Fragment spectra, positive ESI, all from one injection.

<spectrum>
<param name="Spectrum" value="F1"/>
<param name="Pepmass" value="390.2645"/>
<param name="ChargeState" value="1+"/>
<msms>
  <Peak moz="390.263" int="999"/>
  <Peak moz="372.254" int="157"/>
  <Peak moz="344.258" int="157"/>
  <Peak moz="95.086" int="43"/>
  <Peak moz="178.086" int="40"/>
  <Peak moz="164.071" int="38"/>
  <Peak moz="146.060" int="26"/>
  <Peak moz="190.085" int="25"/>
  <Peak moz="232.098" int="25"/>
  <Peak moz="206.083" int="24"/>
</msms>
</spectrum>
Ion C23H36NO4+, likely [M+H]+ of C23H35NO4; structure open. Estimated probability 0.80. tR 16.8 min.
Chance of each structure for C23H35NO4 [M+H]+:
4-(15-carboxypentadec-9-enylamino)benzoic acid, O=C(O)CCCCCC=CCCCCCCCCNc1ccc(C(=O)O)cc1 48%
CC(C=O)CCC(N)CCC(CCCCC=CC(=O)O)Cc1ccc(O)cc1 6%
other 46%
Assigned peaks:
m/z 390.263 C23H36NO4+ precursor
m/z 372.254 C23H34NO3+ (loss of H2O)
m/z 344.258 C22H34NO2+ (loss of CH2O2)
m/z 232.098 C13H14NO3+ (loss of C10H22O)
m/z 190.085 C11H12NO2+
m/z 178.086 C10H12NO2+
m/z 164.071 C9H10NO2+
m/z 146.060 C9H8NO+
m/z 95.086 C7H11+

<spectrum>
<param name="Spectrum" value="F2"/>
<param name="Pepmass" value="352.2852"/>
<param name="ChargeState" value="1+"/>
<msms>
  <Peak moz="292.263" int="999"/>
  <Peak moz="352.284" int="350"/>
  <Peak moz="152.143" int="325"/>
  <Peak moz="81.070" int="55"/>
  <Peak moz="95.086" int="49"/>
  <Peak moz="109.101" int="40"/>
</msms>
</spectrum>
Composition C21H38NO3+; not identified further. Estimated probability 1.00. tR 16.8 min.
Assigned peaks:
m/z 352.284 C21H38NO3+ precursor
m/z 292.263 C19H34NO+ (loss of C2H4O2)
m/z 152.143 C10H18N+
m/z 95.086 C7H11+
m/z 81.070 C6H9+

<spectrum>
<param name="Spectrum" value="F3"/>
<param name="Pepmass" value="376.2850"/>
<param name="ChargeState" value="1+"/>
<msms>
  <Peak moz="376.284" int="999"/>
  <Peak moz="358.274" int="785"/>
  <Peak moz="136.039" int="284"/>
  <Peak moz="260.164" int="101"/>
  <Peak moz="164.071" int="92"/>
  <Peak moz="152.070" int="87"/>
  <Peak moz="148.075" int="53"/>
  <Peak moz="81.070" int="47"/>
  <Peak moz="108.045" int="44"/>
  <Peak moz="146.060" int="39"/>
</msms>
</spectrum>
Ion C23H38NO3+, likely [M+H]+ of C23H37NO3; structure open. Likely class: Benzene and substituted derivatives. Estimated probability 0.94. tR 17.0 min.
Chance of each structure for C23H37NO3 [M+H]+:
CCCCCCC=CCCCCCCCCNc1c(O)cccc1C(=O)O (in silico) 13%
CCCCCCC=CCCCCCCCCNc1cc(C(=O)O)ccc1O (in silico) 3%
other 84%
Assigned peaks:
m/z 376.284 C23H38NO3+ precursor
m/z 358.274 C23H36NO2+ (loss of H2O)
m/z 260.164 C16H22NO2+ (loss of C7H16O)
m/z 164.071 C9H10NO2+
m/z 152.070 C8H10NO2+
m/z 148.075 C9H10NO+
m/z 146.060 C9H8NO+
m/z 136.039 C7H6NO2+
m/z 108.045 C6H6NO+
m/z 81.070 C6H9+

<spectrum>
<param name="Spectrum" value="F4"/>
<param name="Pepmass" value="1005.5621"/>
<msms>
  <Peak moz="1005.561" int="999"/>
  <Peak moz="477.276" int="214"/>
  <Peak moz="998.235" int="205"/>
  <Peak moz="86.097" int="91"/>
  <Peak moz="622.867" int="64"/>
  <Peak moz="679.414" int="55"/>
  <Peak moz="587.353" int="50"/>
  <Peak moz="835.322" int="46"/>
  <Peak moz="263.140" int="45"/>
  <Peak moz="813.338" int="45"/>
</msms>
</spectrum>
No annotation. tR 17.4 min.

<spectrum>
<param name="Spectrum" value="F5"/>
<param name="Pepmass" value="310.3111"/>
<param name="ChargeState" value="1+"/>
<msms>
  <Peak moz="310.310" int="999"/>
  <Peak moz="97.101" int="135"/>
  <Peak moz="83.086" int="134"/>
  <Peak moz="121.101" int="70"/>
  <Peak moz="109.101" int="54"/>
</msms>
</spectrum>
Composition C20H40NO+; not identified further. Estimated probability 1.00. tR 17.4 min.
Assigned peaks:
m/z 310.310 C20H40NO+ precursor
m/z 121.101 C9H13+ (loss of C11H27NO)
m/z 109.101 C8H13+
m/z 97.101 C7H13+
m/z 83.086 C6H11+

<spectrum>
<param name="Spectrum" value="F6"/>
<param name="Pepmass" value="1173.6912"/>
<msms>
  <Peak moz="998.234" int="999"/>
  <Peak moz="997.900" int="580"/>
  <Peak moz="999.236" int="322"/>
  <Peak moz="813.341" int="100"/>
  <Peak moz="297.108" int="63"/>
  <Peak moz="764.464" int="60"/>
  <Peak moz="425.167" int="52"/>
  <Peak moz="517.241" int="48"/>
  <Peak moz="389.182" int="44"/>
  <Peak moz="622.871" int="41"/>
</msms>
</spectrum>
No confident match or formula. tR 17.5 min.

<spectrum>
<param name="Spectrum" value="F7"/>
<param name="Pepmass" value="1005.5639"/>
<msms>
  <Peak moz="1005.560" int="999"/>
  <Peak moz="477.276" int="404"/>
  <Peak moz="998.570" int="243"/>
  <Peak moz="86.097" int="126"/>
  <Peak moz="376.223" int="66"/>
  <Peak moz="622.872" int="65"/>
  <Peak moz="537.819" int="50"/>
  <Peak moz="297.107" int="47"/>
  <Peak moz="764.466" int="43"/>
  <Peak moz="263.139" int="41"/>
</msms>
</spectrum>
Unknown. tR 17.6 min.

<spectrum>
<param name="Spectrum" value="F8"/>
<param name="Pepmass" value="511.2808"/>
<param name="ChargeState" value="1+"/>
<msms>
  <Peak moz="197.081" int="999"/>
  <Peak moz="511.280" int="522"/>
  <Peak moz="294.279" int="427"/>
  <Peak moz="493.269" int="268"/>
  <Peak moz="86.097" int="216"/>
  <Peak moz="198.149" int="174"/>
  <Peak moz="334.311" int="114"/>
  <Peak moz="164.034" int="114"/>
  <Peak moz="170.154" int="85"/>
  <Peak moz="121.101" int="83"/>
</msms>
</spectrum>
C29H39N2O6+ fits the precursor and fragments; [M+H]+ of C29H38N2O6. Structure not assigned. tR 17.6 min.
Assigned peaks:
m/z 511.280 C29H39N2O6+ precursor
m/z 493.269 C29H37N2O5+ (loss of H2O)
m/z 198.149 C11H20NO2+
m/z 197.081 C10H13O4+
m/z 170.154 C10H20NO+
m/z 164.034 C8H6NO3+
m/z 121.101 C9H13+
m/z 86.097 C5H12N+

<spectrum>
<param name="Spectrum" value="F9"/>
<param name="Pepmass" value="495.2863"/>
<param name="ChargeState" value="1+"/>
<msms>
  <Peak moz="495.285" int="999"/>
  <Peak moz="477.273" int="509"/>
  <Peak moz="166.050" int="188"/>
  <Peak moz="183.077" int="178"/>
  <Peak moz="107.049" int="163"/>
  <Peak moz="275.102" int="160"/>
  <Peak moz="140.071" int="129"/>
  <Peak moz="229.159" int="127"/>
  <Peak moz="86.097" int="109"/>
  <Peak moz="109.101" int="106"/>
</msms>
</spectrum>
Ion C29H39N2O5+, likely [M+H]+ of C29H38N2O5; structure open. Likely class: Prenol lipids. Estimated probability 0.96. tR 17.6 min.
Chance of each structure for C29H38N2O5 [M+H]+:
CCC1C(C)CC2C3CC4=CCC(=O)c5c(O)[nH]c(c5O)CCCNC(=O)C=CCC4C3C3OC3C12 16%
10-epi-xanthobaccin C, CCC1CC2CC3C4CC=CC(=O)NCCCC5NC(=O)C(=C(O)C=CC4CC(=O)C3C2C1C)C5=O 7%
other 77%
Assigned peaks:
m/z 495.285 C29H39N2O5+ precursor
m/z 477.273 C29H37N2O4+ (loss of H2O)
m/z 275.102 C14H15N2O4+
m/z 229.159 C16H21O+
m/z 183.077 C8H11N2O3+
m/z 166.050 C8H8NO3+
m/z 140.071 C7H10NO2+
m/z 109.101 C8H13+
m/z 107.049 C7H7O+
m/z 86.097 C5H12N+

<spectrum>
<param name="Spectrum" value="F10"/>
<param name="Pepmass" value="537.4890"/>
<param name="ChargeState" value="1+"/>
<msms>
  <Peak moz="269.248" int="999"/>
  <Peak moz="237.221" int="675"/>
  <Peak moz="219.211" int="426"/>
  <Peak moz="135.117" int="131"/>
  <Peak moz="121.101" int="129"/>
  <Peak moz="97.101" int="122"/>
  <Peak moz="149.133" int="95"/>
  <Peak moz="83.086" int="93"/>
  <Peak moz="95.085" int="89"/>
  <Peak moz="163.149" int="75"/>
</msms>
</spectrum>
Composition C34H65O4+; not identified further. Estimated probability 0.99. tR 17.9 min.
Assigned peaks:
m/z 269.248 C17H33O2+
m/z 237.221 C16H29O+
m/z 219.211 C16H27+
m/z 163.149 C12H19+
m/z 149.133 C11H17+
m/z 135.117 C10H15+
m/z 121.101 C9H13+
m/z 97.101 C7H13+
m/z 95.085 C7H11+
m/z 83.086 C6H11+

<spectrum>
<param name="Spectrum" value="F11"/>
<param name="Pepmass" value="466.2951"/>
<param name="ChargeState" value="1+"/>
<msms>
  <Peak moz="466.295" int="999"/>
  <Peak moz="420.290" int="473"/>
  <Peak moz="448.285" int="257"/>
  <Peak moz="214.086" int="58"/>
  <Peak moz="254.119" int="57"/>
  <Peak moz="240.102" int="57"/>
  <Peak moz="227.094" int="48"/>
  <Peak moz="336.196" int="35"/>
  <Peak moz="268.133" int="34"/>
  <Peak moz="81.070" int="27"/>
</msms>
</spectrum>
Ion C29H40NO4+, likely [M+H]+ of C29H39NO4; structure open. Estimated probability 0.92. tR 17.9 min.
Assigned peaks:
m/z 466.295 C29H40NO4+ precursor
m/z 448.285 C29H38NO3+ (loss of H2O)
m/z 420.290 C28H38NO2+ (loss of CH2O2)
m/z 336.196 C22H26NO2+ (loss of C7H14O2)
m/z 268.133 C17H18NO2+ (loss of C12H22O2)
m/z 254.119 C16H16NO2+
m/z 240.102 C15H14NO2+
m/z 227.094 C14H13NO2+•
m/z 214.086 C13H12NO2+
m/z 81.070 C6H9+

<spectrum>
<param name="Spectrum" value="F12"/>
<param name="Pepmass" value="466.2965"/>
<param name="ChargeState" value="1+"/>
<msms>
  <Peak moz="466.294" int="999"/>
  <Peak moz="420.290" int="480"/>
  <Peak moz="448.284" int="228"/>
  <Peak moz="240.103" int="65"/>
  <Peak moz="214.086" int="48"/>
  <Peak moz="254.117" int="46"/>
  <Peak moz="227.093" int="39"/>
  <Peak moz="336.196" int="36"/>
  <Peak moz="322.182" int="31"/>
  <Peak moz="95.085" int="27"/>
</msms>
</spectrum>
Ion C29H40NO4+, likely [M+H]+ of C29H39NO4; structure open. Estimated probability 0.91. tR 17.9 min.
Assigned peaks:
m/z 466.294 C29H40NO4+ precursor
m/z 448.284 C29H38NO3+ (loss of H2O)
m/z 420.290 C28H38NO2+ (loss of CH2O2)
m/z 336.196 C22H26NO2+ (loss of C7H14O2)
m/z 254.117 C16H16NO2+
m/z 240.103 C15H14NO2+
m/z 214.086 C13H12NO2+
m/z 95.085 C7H11+

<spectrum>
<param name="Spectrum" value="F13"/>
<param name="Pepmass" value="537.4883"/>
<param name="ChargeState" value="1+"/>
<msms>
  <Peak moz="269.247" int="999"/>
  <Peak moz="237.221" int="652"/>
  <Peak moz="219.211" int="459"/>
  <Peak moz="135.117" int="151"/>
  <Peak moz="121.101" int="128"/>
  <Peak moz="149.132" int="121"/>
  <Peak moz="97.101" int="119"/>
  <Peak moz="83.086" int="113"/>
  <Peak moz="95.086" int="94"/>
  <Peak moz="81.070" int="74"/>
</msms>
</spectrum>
Composition C34H65O4+; not identified further. Likely class: Fatty Acyls. Estimated probability 0.99. tR 17.9 min.
Assigned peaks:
m/z 269.247 C17H33O2+
m/z 237.221 C16H29O+
m/z 219.211 C16H27+
m/z 149.132 C11H17+
m/z 135.117 C10H15+
m/z 121.101 C9H13+
m/z 97.101 C7H13+
m/z 95.086 C7H11+
m/z 83.086 C6H11+
m/z 81.070 C6H9+

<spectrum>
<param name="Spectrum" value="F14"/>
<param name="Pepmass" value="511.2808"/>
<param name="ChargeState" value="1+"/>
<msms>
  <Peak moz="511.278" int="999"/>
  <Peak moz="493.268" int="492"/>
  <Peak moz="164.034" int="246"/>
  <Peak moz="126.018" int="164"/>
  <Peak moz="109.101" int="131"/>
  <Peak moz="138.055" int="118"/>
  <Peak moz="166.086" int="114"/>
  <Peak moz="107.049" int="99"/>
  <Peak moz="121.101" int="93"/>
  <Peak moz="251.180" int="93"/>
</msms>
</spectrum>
Ion C29H39N2O6+, likely [M+H]+ of C29H38N2O6; structure open. Estimated probability 0.97. tR 17.9 min.
Chance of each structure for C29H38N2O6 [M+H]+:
Maltophilin, CCC1CC2CC3C4CC=CC(=O)NCCC(O)C5NC(=O)C(=C(O)C=CC4CC(=O)C3C2C1C)C5=O 13%
other 87%
Assigned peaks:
m/z 511.278 C29H39N2O6+ precursor
m/z 493.268 C29H37N2O5+ (loss of H2O)
m/z 251.180 C19H23+
m/z 166.086 C9H12NO2+
m/z 164.034 C8H6NO3+
m/z 138.055 C7H8NO2+
m/z 126.018 C5H4NO3+
m/z 121.101 C9H13+
m/z 109.101 C8H13+
m/z 107.049 C7H7O+

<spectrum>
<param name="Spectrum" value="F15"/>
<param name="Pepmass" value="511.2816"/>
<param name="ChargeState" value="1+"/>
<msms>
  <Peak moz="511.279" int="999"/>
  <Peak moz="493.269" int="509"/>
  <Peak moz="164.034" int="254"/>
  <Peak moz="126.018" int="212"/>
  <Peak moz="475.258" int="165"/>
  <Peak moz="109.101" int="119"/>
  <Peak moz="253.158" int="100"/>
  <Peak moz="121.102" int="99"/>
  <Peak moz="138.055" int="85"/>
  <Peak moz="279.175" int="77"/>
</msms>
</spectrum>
Ion C29H39N2O6+, likely [M+H]+ of C29H38N2O6; structure open. Estimated probability 0.98. tR 18.0 min.
Chance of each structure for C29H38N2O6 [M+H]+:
Maltophilin, CCC1CC2CC3C4CC=CC(=O)NCCC(O)C5NC(=O)C(=C(O)C=CC4CC(=O)C3C2C1C)C5=O 13%
other 87%
Assigned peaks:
m/z 511.279 C29H39N2O6+ precursor
m/z 493.269 C29H37N2O5+ (loss of H2O)
m/z 475.258 C29H35N2O4+ (loss of 2 H2O)
m/z 279.175 C20H23O+
m/z 253.158 C18H21O+
m/z 164.034 C8H6NO3+
m/z 138.055 C7H8NO2+
m/z 126.018 C5H4NO3+
m/z 121.102 C9H13+
m/z 109.101 C8H13+

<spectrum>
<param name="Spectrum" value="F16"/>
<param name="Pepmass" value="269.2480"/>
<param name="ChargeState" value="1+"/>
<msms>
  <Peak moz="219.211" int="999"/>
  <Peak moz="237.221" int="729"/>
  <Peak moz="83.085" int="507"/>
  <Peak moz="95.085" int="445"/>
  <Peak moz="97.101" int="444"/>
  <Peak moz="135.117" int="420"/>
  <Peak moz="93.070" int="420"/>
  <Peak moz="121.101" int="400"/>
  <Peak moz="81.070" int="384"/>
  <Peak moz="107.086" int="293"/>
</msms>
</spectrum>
Composition C17H33O2+; not identified further. Likely class: Fatty Acyls. Estimated probability 1.00. tR 18.1 min.
Chance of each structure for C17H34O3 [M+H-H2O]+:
methyl 7-hydroxyhexadecanoate, CCCCCCCCCC(O)CCCCCC(=O)OC 7%
methyl 10-hydroxyhexadecanoate, CCCCCCC(O)CCCCCCCCC(=O)OC 7%
methyl 8-hydroxyhexadecanoate, CCCCCCCCC(O)CCCCCCC(=O)OC 6%
methyl 6-hydroxyhexadecanoate, CCCCCCCCCCC(O)CCCCC(=O)OC 5%
methyl 9-hydroxyhexadecanoate, CCCCCCCC(O)CCCCCCCC(=O)OC 3%
other 72%
Assigned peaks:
m/z 237.221 C16H29O+ (loss of CH4O)
m/z 219.211 C16H27+ (loss of CH6O2)
m/z 135.117 C10H15+ (loss of C7H18O2)
m/z 121.101 C9H13+ (loss of C8H20O2)
m/z 107.086 C8H11+ (loss of C9H22O2)
m/z 97.101 C7H13+ (loss of C10H20O2)
m/z 95.085 C7H11+ (loss of C10H22O2)
m/z 93.070 C7H9+ (loss of C10H24O2)
m/z 83.085 C6H11+ (loss of C11H22O2)
m/z 81.070 C6H9+ (loss of C11H24O2)

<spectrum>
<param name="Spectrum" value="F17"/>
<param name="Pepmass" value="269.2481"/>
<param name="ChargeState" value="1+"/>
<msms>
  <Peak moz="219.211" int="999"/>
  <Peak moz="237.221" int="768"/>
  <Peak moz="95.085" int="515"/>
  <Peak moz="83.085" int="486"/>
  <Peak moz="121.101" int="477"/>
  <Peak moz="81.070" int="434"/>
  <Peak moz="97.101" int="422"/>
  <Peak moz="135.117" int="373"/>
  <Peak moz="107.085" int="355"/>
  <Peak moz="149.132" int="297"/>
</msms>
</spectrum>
Composition C17H33O2+; not identified further. Likely class: Fatty Acyls. May be an in-source fragment. Estimated probability 1.00. tR 18.1 min.
Assigned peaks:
m/z 237.221 C16H29O+ (loss of CH4O)
m/z 219.211 C16H27+ (loss of CH6O2)
m/z 135.117 C10H15+ (loss of C7H18O2)
m/z 121.101 C9H13+ (loss of C8H20O2)
m/z 107.085 C8H11+ (loss of C9H22O2)
m/z 97.101 C7H13+ (loss of C10H20O2)
m/z 95.085 C7H11+ (loss of C10H22O2)
m/z 83.085 C6H11+ (loss of C11H22O2)
m/z 81.070 C6H9+ (loss of C11H24O2)

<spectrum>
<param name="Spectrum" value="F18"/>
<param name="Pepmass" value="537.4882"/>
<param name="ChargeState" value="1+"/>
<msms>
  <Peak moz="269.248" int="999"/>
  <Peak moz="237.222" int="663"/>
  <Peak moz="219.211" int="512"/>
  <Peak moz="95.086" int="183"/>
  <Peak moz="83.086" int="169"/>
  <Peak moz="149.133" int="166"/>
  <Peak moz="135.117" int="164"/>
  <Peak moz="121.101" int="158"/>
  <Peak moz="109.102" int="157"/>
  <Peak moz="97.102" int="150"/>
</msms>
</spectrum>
Composition C34H65O4+; not identified further. Estimated probability 0.99. tR 18.1 min.
Assigned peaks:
m/z 269.248 C17H33O2+
m/z 237.222 C16H29O+
m/z 219.211 C16H27+
m/z 149.133 C11H17+
m/z 135.117 C10H15+
m/z 121.101 C9H13+
m/z 109.102 C8H13+
m/z 97.102 C7H13+
m/z 95.086 C7H11+
m/z 83.086 C6H11+

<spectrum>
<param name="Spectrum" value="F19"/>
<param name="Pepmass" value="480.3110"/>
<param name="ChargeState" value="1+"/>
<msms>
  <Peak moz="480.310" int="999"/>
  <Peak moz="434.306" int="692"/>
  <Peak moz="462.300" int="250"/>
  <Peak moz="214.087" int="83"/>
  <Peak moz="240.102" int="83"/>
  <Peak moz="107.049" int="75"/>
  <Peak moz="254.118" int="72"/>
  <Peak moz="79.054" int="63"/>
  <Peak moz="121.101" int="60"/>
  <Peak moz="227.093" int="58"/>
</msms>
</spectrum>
Composition C30H42NO4+; not identified further. Estimated probability 0.96. tR 18.5 min.
Assigned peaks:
m/z 480.310 C30H42NO4+ precursor
m/z 462.300 C30H40NO3+ (loss of H2O)
m/z 434.306 C29H40NO2+ (loss of CH2O2)
m/z 254.118 C16H16NO2+
m/z 240.102 C15H14NO2+
m/z 214.087 C13H12NO2+
m/z 121.101 C9H13+
m/z 107.049 C7H7O+
m/z 79.054 C6H7+

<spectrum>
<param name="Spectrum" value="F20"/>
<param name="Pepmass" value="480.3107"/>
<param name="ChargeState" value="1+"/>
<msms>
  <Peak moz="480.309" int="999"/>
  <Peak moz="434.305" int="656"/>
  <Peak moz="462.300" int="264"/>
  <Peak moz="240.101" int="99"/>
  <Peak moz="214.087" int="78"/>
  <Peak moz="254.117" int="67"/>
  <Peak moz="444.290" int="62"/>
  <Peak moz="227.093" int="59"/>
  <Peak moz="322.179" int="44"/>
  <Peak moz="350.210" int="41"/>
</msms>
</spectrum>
Composition C30H42NO4+; not identified further. Estimated probability 0.96. tR 18.6 min.
Assigned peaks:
m/z 480.309 C30H42NO4+ precursor
m/z 462.300 C30H40NO3+ (loss of H2O)
m/z 444.290 C30H38NO2+ (loss of 2 H2O)
m/z 434.305 C29H40NO2+ (loss of CH2O2)
m/z 350.210 C23H28NO2+ (loss of C7H14O2)
m/z 322.179 C21H24NO2+ (loss of C9H18O2)
m/z 254.117 C16H16NO2+
m/z 240.101 C15H14NO2+
m/z 214.087 C13H12NO2+

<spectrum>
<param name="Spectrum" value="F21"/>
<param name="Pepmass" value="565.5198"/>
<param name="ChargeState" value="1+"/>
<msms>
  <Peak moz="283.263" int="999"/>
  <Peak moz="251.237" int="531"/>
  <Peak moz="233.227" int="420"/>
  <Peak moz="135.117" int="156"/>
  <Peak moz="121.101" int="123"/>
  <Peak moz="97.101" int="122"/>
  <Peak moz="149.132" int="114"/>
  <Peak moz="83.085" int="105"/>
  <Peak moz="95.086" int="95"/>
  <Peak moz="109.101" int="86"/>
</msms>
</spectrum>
Composition C36H69O4+; not identified further. Estimated probability 1.00. tR 18.6 min.
Assigned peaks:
m/z 283.263 C18H35O2+
m/z 251.237 C17H31O+
m/z 233.227 C17H29+
m/z 149.132 C11H17+
m/z 135.117 C10H15+
m/z 121.101 C9H13+
m/z 109.101 C8H13+
m/z 97.101 C7H13+
m/z 95.086 C7H11+
m/z 83.085 C6H11+

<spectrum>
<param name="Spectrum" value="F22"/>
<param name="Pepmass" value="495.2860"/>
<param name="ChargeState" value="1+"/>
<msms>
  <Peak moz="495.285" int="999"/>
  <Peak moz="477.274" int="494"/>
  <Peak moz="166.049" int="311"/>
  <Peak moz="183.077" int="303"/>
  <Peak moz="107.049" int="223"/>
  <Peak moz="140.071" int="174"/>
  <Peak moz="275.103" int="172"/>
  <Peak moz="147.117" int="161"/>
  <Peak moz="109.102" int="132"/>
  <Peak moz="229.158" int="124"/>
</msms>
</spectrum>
Ion C29H39N2O5+, likely [M+H]+ of C29H38N2O5; structure open. Likely class: Prenol lipids. Estimated probability 0.96. tR 18.6 min.
Chance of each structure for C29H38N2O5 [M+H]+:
CCC1C(C)CC2C3CC4=CCC(=O)c5c(O)[nH]c(c5O)CCCNC(=O)C=CCC4C3C3OC3C12 16%
10-epi-xanthobaccin C, CCC1CC2CC3C4CC=CC(=O)NCCCC5NC(=O)C(=C(O)C=CC4CC(=O)C3C2C1C)C5=O 7%
other 77%
Assigned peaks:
m/z 495.285 C29H39N2O5+ precursor
m/z 477.274 C29H37N2O4+ (loss of H2O)
m/z 275.103 C14H15N2O4+
m/z 229.158 C16H21O+
m/z 183.077 C8H11N2O3+
m/z 166.049 C8H8NO3+
m/z 147.117 C11H15+
m/z 140.071 C7H10NO2+
m/z 109.102 C8H13+
m/z 107.049 C7H7O+

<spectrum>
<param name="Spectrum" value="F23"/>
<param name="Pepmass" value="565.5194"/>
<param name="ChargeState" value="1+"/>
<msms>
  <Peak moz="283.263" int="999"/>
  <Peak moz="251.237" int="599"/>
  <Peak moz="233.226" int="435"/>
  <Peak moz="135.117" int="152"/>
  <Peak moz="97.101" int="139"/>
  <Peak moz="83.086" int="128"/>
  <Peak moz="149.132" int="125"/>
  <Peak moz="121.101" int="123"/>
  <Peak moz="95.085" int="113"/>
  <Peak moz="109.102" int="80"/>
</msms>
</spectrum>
Composition C36H69O4+; not identified further. Likely class: Fatty Acyls. Estimated probability 1.00. tR 18.6 min.
Assigned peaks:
m/z 283.263 C18H35O2+
m/z 251.237 C17H31O+
m/z 233.226 C17H29+
m/z 149.132 C11H17+
m/z 135.117 C10H15+
m/z 121.101 C9H13+
m/z 109.102 C8H13+
m/z 97.101 C7H13+
m/z 95.085 C7H11+
m/z 83.086 C6H11+

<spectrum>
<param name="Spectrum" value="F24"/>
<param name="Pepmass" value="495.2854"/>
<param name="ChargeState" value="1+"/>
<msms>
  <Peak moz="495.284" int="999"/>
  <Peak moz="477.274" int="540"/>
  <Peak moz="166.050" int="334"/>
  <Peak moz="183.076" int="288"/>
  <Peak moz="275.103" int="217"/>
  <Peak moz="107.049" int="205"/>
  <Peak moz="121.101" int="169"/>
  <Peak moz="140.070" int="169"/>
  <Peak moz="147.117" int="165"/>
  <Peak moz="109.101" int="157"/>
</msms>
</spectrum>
Ion C29H39N2O5+, likely [M+H]+ of C29H38N2O5; structure open. Likely class: Prenol lipids. Estimated probability 0.97. tR 18.6 min.
Chance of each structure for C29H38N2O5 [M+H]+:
CCC1C(C)CC2C3CC4=CCC(=O)c5c(O)[nH]c(c5O)CCCNC(=O)C=CCC4C3C3OC3C12 16%
10-epi-xanthobaccin C, CCC1CC2CC3C4CC=CC(=O)NCCCC5NC(=O)C(=C(O)C=CC4CC(=O)C3C2C1C)C5=O 7%
other 77%
Assigned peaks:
m/z 495.284 C29H39N2O5+ precursor
m/z 477.274 C29H37N2O4+ (loss of H2O)
m/z 275.103 C14H15N2O4+
m/z 183.076 C8H11N2O3+
m/z 166.050 C8H8NO3+
m/z 147.117 C11H15+
m/z 140.070 C7H10NO2+
m/z 121.101 C9H13+
m/z 109.101 C8H13+
m/z 107.049 C7H7O+

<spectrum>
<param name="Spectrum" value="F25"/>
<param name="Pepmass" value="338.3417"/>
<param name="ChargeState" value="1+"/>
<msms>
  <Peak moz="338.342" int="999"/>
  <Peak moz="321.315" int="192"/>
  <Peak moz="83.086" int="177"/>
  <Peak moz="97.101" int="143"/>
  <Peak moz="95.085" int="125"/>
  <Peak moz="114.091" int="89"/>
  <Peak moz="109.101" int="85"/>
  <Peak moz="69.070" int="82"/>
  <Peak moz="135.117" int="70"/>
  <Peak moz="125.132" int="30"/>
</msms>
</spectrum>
Level 3: C22H43NO | [M+H]+ | FA 22:1 amide or isomer. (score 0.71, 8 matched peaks). tR 18.8 min.
Assigned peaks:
m/z 338.342 C22H44NO+ precursor
m/z 321.315 C22H41O+ (loss of NH3)
m/z 135.117 C10H15+
m/z 114.091 C6H12NO+
m/z 109.101 C8H13+
m/z 97.101 C7H13+
m/z 95.085 C7H11+
m/z 83.086 C6H11+
m/z 69.070 C5H9+

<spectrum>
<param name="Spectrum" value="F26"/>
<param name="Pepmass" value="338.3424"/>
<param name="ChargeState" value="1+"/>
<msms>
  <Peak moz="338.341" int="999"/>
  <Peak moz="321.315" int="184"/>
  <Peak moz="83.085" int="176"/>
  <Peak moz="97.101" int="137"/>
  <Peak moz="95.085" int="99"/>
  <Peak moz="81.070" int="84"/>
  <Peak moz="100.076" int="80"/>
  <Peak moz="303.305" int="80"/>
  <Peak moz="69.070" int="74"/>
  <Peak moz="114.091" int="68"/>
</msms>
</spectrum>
C22H43NO, [M+H]+: FA 22:1 amide or an isomer (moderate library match). tR 18.8 min.
Assigned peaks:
m/z 338.341 C22H44NO+ precursor
m/z 321.315 C22H41O+ (loss of NH3)
m/z 303.305 C22H39+ (loss of H2O + NH3)
m/z 114.091 C6H12NO+
m/z 100.076 C5H10NO+
m/z 97.101 C7H13+
m/z 95.085 C7H11+
m/z 83.085 C6H11+
m/z 81.070 C6H9+

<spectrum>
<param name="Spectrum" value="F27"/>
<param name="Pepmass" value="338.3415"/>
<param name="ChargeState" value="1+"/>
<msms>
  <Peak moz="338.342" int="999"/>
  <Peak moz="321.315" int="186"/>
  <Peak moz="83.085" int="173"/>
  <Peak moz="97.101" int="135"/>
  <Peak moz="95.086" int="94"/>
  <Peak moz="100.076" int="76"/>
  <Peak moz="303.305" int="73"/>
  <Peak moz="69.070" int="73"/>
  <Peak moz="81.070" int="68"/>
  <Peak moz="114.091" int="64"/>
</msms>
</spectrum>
[M+H]+ of C22H43NO. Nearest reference: FA 22:1 amide; the fit is partial. tR 19.1 min.
Assigned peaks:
m/z 338.342 C22H44NO+ precursor
m/z 321.315 C22H41O+ (loss of NH3)
m/z 303.305 C22H39+ (loss of H2O + NH3)
m/z 114.091 C6H12NO+
m/z 100.076 C5H10NO+
m/z 97.101 C7H13+
m/z 95.086 C7H11+
m/z 83.085 C6H11+
m/z 81.070 C6H9+
m/z 69.070 C5H9+

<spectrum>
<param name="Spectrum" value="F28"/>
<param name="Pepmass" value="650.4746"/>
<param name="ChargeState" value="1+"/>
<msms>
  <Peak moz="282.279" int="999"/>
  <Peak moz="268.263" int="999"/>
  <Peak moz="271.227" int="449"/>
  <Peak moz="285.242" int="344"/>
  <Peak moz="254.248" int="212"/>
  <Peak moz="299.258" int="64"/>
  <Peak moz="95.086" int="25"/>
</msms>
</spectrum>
Composition C34H69NO8P+; not identified further. Likely class: Glycerophospholipids. Estimated probability 0.99. tR 19.2 min.
Assigned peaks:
m/z 299.258 C18H35O3+
m/z 285.242 C17H33O3+
m/z 282.279 C18H36NO+
m/z 271.227 C16H31O3+
m/z 268.263 C17H34NO+
m/z 254.248 C16H32NO+

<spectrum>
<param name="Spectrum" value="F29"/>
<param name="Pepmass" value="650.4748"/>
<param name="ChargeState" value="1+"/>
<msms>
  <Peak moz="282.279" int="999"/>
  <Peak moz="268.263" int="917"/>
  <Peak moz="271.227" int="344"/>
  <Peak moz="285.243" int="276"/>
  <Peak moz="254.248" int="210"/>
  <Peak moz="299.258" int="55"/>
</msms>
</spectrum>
Composition C34H69NO8P+; not identified further. Estimated probability 0.99. tR 19.2 min.
Assigned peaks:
m/z 299.258 C18H35O3+
m/z 285.243 C17H33O3+
m/z 282.279 C18H36NO+
m/z 271.227 C16H31O3+
m/z 268.263 C17H34NO+
m/z 254.248 C16H32NO+

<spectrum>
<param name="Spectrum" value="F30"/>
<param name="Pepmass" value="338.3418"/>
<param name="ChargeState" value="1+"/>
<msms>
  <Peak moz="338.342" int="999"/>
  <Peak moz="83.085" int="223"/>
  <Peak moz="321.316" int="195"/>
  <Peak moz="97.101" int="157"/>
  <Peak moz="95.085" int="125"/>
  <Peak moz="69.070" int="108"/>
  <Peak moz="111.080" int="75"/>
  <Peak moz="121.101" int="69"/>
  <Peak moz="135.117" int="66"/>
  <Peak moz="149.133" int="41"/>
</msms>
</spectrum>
Composition C22H44NO+; not identified further. Likely class: Fatty Acyls. Estimated probability 1.00. tR 19.3 min.
Assigned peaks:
m/z 338.342 C22H44NO+ precursor
m/z 321.316 C22H41O+ (loss of NH3)
m/z 149.133 C11H17+ (loss of C11H27NO)
m/z 135.117 C10H15+
m/z 121.101 C9H13+
m/z 111.080 C7H11O+
m/z 97.101 C7H13+
m/z 95.085 C7H11+
m/z 83.085 C6H11+
m/z 69.070 C5H9+

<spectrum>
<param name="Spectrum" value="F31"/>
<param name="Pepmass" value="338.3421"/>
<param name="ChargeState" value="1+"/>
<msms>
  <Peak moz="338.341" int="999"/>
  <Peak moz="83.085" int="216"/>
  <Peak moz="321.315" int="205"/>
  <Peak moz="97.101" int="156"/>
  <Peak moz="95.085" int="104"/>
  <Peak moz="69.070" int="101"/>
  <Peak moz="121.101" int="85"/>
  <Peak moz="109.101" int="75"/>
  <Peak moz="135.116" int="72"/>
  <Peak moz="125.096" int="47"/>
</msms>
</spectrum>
Level 3: C22H43NO | [M+H]+ | FA 22:1 amide or isomer. Class: fatty acid amide. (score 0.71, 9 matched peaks). tR 19.3 min.
Assigned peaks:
m/z 338.341 C22H44NO+ precursor
m/z 321.315 C22H41O+ (loss of NH3)
m/z 135.116 C10H15+
m/z 121.101 C9H13+
m/z 109.101 C8H13+
m/z 97.101 C7H13+
m/z 95.085 C7H11+
m/z 83.085 C6H11+
m/z 69.070 C5H9+

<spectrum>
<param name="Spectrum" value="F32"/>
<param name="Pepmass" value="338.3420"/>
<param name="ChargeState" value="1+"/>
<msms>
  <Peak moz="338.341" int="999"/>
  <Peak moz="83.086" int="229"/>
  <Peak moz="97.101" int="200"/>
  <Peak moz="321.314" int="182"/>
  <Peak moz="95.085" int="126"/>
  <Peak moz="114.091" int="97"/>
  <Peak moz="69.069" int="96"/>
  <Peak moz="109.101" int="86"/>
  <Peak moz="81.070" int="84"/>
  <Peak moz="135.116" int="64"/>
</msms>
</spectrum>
Tentative: FA 22:1 amide (C22H43NO, [M+H]+). (fatty acid amide). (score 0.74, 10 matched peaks). tR 19.3 min.
Assigned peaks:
m/z 338.341 C22H44NO+ precursor
m/z 321.314 C22H41O+ (loss of NH3)
m/z 135.116 C10H15+
m/z 114.091 C6H12NO+
m/z 109.101 C8H13+
m/z 97.101 C7H13+
m/z 95.085 C7H11+
m/z 83.086 C6H11+
m/z 81.070 C6H9+
m/z 69.069 C5H9+

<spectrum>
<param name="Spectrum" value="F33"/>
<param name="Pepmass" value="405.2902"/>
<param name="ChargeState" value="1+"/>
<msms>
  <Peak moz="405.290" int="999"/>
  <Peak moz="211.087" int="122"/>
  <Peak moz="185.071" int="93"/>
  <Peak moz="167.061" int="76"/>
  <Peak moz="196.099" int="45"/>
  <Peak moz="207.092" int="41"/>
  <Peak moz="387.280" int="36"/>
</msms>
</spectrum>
Ion C27H37N2O+, likely [M+H]+ of C27H36N2O; structure open. Estimated probability 0.74. tR 20.0 min.
Assigned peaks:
m/z 405.290 C27H37N2O+ precursor
m/z 387.280 C27H35N2+ (loss of H2O)
m/z 211.087 C13H11N2O+ (loss of C14H26)
m/z 207.092 C14H11N2+ (loss of C13H26O)
m/z 196.099 C13H12N2+•
m/z 185.071 C11H9N2O+
m/z 167.061 C11H7N2+

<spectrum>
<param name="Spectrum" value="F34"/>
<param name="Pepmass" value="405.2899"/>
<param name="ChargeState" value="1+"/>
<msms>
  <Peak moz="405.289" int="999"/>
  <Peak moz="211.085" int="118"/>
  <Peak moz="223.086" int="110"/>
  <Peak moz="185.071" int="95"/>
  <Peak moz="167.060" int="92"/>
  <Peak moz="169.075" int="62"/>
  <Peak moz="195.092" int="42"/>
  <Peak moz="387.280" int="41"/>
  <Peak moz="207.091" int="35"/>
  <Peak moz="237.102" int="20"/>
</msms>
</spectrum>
Ion C27H37N2O+, likely [M+H]+ of C27H36N2O; structure open. Likely class: Harmala alkaloids. Estimated probability 0.77. tR 20.0 min.
Assigned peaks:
m/z 405.289 C27H37N2O+ precursor
m/z 387.280 C27H35N2+ (loss of H2O)
m/z 237.102 C15H13N2O+ (loss of C12H24)
m/z 223.086 C14H11N2O+ (loss of C13H26)
m/z 211.085 C13H11N2O+ (loss of C14H26)
m/z 207.091 C14H11N2+ (loss of C13H26O)
m/z 195.092 C13H11N2+
m/z 185.071 C11H9N2O+
m/z 169.075 C11H9N2+
m/z 167.060 C11H7N2+

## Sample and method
Sample origin: Pseudoalteromonas
MS platform: impact II
Medium: agar
Extract: Wet
Strain: Of7-H1
Project: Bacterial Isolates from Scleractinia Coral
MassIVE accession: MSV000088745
